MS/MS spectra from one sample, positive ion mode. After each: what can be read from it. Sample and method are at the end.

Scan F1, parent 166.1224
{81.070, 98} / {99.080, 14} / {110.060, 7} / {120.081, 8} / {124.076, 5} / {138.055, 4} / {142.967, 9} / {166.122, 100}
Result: The ion is C10H16NO+. (p = 1.00). RT 3.4 min.
Peak formulas, by exact mass: m/z 81.070 C6H9+ (loss of C4H7NO); m/z 99.080 C6H11O+ (loss of C4H5N); m/z 110.060 C6H8NO+ (loss of C4H8); m/z 120.081 C8H10N+ (loss of C2H6O); m/z 124.076 C7H10NO+ (loss of C3H6); m/z 166.122 precursor

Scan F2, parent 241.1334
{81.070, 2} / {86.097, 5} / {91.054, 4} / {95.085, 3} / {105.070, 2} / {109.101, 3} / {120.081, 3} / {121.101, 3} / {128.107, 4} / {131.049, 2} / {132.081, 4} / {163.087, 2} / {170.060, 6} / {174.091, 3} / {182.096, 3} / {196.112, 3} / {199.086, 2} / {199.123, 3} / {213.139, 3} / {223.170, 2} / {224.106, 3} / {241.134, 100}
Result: The ion is C15H17N2O+. (p = 0.97). RT 3.5 min.
Peak formulas, by exact mass: m/z 81.070 C6H9+; m/z 86.097 C5H12N+; m/z 91.054 C7H7+; m/z 95.085 C7H11+; m/z 105.070 C8H9+; m/z 109.101 C8H13+; m/z 120.081 C8H10N+; m/z 121.101 C9H13+; m/z 131.049 C9H7O+; m/z 132.081 C9H10N+; m/z 163.087 C9H11N2O+ (loss of C6H6); m/z 170.060 C11H8NO+ (loss of C4H9N); m/z 174.091 C11H12NO+ (loss of C4H5N); m/z 182.096 C13H12N+ (loss of C2H5NO); m/z 196.112 C14H14N+ (loss of CH3NO); m/z 199.086 C12H11N2O+ (loss of C3H6); m/z 199.123 C13H15N2+ (loss of C2H2O); m/z 224.106 C15H14NO+ (loss of NH3); m/z 241.134 precursor

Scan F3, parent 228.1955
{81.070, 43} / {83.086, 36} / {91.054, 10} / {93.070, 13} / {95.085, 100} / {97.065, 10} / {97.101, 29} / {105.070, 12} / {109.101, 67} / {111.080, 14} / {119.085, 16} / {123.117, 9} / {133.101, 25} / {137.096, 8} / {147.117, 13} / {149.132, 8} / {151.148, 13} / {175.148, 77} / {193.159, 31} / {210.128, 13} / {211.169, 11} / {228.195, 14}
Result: The ion is C13H26NO2+. (p = 1.00). RT 3.7 min.
Peak formulas, by exact mass: m/z 81.070 C6H9+; m/z 83.086 C6H11+; m/z 91.054 C7H7+; m/z 93.070 C7H9+; m/z 95.085 C7H11+; m/z 97.065 C6H9O+; m/z 97.101 C7H13+; m/z 105.070 C8H9+; m/z 109.101 C8H13+; m/z 111.080 C7H11O+; m/z 119.085 C9H11+; m/z 123.117 C9H15+; m/z 133.101 C10H13+ (loss of C3H13NO2); m/z 147.117 C11H15+ (loss of C2H11NO2); m/z 149.132 C11H17+ (loss of C2H9NO2); m/z 151.148 C11H19+ (loss of C2H7NO2); m/z 175.148 C13H19+ (loss of 2 H2O + NH3); m/z 193.159 C13H21O+ (loss of H2O + NH3); m/z 211.169 C13H23O2+ (loss of NH3); m/z 228.195 precursor

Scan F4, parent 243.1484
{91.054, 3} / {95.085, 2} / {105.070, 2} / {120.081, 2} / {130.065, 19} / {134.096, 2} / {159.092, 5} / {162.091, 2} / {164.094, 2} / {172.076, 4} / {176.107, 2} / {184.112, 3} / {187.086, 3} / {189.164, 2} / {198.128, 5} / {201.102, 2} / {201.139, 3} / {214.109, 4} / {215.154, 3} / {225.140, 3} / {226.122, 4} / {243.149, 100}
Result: The ion is C15H19N2O+. (p = 0.96). RT 3.8 min.
Possible structures (probability): 2-(1H-indol-3-ylmethylamino)-3-methylpentanoic acid, CCC(C)C(NCc1c[nH]c2ccccc12)C(=O)O as [M+H-H2O]+ 6%; Huperzine A, CC=C1C2C=C(C)CC1(N)c1ccc(O)nc1C2 as [M+H]+ 5%; something else 89%
Peak formulas, by exact mass: m/z 91.054 C7H7+; m/z 95.085 C7H11+; m/z 105.070 C8H9+; m/z 120.081 C8H10N+; m/z 130.065 C9H8N+; m/z 134.096 C9H12N+; m/z 159.092 C10H11N2+ (loss of C5H8O); m/z 162.091 C10H12NO+ (loss of C5H7N); m/z 172.076 C11H10NO+ (loss of C4H9N); m/z 176.107 C11H14NO+ (loss of C4H5N); m/z 184.112 C13H14N+ (loss of C2H5NO); m/z 187.086 C11H11N2O+ (loss of C4H8); m/z 198.128 C14H16N+ (loss of CH3NO); m/z 201.102 C12H13N2O+ (loss of C3H6); m/z 201.139 C13H17N2+ (loss of C2H2O); m/z 214.109 C13H14N2O+•; m/z 215.154 C14H19N2+ (loss of CO); m/z 226.122 C15H16NO+ (loss of NH3); m/z 243.149 precursor

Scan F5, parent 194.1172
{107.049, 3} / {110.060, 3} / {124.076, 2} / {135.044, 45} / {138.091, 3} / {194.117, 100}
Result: The ion is C11H16NO2+. (p = 1.00). RT 3.8 min.
Peak formulas, by exact mass: m/z 107.049 C7H7O+ (loss of C4H9NO); m/z 110.060 C6H8NO+ (loss of C5H8O); m/z 124.076 C7H10NO+ (loss of C4H6O); m/z 135.044 C8H7O2+ (loss of C3H9N); m/z 138.091 C8H12NO+ (loss of C3H4O); m/z 194.117 precursor

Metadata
Species: Homo sapiens
Instrument: Q Exactive
Method: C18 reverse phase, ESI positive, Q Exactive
Extract: methanol-water (1:1)
Clinical group: no disease reported
Material: tooth powder
Project: phase2 1000 teeth
Keywords: Teeth, Stains
